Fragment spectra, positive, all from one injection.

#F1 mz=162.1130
strong (>30%): 162.113 [C7H16NO3+ precursor] 102.092 [C5H12NO+ (C2H4O2 lost)] 74.061 [C3H8NO+ (C4H8O2 lost)] 72.045 [C3H6NO+ (C4H10O2 lost)] 70.066 [C4H8N+ (C3H8O3 lost)]
medium (5-30%): 144.102 [C7H14NO2+ (H2O lost)] 144.066 127.076 [C7H11O2+ (H2O + NH3 lost)] 126.092 [C7H12NO+ (2 H2O lost)] 120.081 116.071 [C5H10NO2+ (C2H6O lost)] 110.013 98.976 98.060 [C5H8NO+ (C2H8O2 lost)] 88.076 [C4H10NO+ (C3H6O2 lost)] 87.056 86.061 [C4H8NO+ (C3H8O2 lost)] 85.029 [C4H5O2+ (C3H11NO lost)] 84.960 60.045 [C2H6NO+] 58.066 [C3H8N+] 56.965
The ion is C7H16NO3+. Estimated probability 1.00. It comes off at 0.5 min.

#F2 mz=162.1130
strong (>30%): 116.071 [C5H10NO2+ (C2H6O lost)] 88.040 [C3H6NO2+ (C4H10O lost)] 87.056 70.066 [C4H8N+ (C3H8O3 lost)] 59.061
medium (5-30%): 145.097 145.061 134.060 127.076 [C7H11O2+ (H2O + NH3 lost)] 120.081 106.073 102.055 [C4H8NO2+ (C3H8O lost)] 101.071 98.060 [C5H8NO+ (C2H8O2 lost)] 85.077 84.960 83.061 74.061 [C3H8NO+ (C4H8O2 lost)] 72.081 [C4H10N+ (C3H6O3 lost)] 72.045 [C3H6NO+ (C4H10O2 lost)] 60.045 [C2H6NO+] 56.966
The ion is C7H16NO3+. Estimated probability 0.97. It comes off at 1.3 min.

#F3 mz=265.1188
strong (>30%): 247.133 229.122 207.100 193.086 [C11H13O3+ (C2H4N2O lost)] 189.091 [C12H13O2+ (CH4N2O2 lost)] 187.112 175.075 [C11H11O2+ (C2H6N2O2 lost)] 159.117 [C12H15+] 159.080 [C11H11O+] 147.080 [C10H11O+] 145.101 [C11H13+] 133.065 [C9H9O+] 131.086 [C10H11+] 121.065 [C8H9O+] 119.086 [C9H11+] 111.044 [C6H7O2+] 109.065 [C7H9O+] 105.070 [C8H9+] 99.044 [C5H7O2+] 95.050 [C6H7O+] 93.070 [C7H9+] 91.055 [C7H7+]
The ion is C13H17N2O4+. Estimated probability 0.93. It comes off at 2.8 min.

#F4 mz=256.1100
strong (>30%): 238.099 [C13H17ClNO+ (H2O lost)]
medium (5-30%): 256.108 [C13H19ClNO2+ precursor] 233.047 215.037 167.050 [C9H10ClN+•] 166.042 [C9H9ClN+ (C4H10O2 lost)] 151.021 139.031 [C8H8Cl+] 131.073 [C9H9N+•] 90.948 72.938 72.081 [C4H10N+] 71.074 70.958 55.055 [C4H7+]
weak (<5%): 238.149 184.052 [C9H11ClNO+ (C4H8O lost)] 167.028 132.081 [C9H10N+] 103.055 [C8H7+] 67.055 56.943
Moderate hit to Radafaxine, CC1NC(C)(C)COC1(O)c1cccc(Cl)c1; C13H18ClNO2 as [M+H]+. The formula is firmer than the structure. Belongs to Organoheterocyclic compounds / Oxazinanes. It comes off at 2.9 min.

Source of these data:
Source given for the study: chemicals
MS platform: Q Exactive Plus
Study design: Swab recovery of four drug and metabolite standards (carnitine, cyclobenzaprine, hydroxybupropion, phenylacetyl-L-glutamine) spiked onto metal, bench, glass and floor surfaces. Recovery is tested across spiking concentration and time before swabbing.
Time: 20160 min
Material: hydroxybupropion
Setting: Metal surface
Dose: 0.0005 uM
Project: Swabbing Project Massive Documents data
Accession: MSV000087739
